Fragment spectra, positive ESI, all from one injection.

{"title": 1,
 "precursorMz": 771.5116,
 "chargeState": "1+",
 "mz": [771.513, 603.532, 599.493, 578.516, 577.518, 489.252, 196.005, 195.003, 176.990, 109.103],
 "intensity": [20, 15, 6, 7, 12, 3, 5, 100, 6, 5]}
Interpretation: Fragment formulas: 195.003 C3H9NaO6P+, 109.103 C8H13+. Likely formula C40H77O10P ([M+Na]+, ion C40H77NaO10P+). Class: Glycerophospholipids. Estimated probability 0.95. Retention time: 10.2 min.

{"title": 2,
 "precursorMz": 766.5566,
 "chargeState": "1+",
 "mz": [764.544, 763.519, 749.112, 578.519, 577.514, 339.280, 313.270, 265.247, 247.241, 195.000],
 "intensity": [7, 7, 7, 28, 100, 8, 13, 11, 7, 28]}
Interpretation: Peaks explained: 313.270 C19H37O3+, 247.241 C18H31+. phosphatidylglycerol (or its isomer BMP); PG 34:1; C40H77O10P; [M+NH4]+. Retention time: 10.6 min.

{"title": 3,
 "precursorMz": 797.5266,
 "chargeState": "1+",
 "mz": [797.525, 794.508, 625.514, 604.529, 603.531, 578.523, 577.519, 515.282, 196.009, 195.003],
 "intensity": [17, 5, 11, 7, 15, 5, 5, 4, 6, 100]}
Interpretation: Tentative: PG 18:1_18:1 (C42H79O10P, [M+Na]+). Double-bond positions are not determined. Class: phosphatidylglycerol (or its isomer BMP). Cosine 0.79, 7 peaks. Retention time: 11.1 min.

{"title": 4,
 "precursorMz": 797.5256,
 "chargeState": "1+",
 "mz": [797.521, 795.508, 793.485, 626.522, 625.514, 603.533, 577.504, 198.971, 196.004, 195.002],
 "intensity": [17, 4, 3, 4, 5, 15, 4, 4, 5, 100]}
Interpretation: [M+Na]+ of C42H79O10P. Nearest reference: PG 36:2; the fit is partial. Sum composition; the individual chains are not resolved. Class: phosphatidylglycerol (or its isomer BMP). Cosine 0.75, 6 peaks. Retention time: 12.2 min.

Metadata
Source given for the study: environmental samples
Mass spectrometer: maXis
Preparation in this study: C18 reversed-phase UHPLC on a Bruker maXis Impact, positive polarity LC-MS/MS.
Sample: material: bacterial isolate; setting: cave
Study: Cave Bacteria Metabolic Profiling
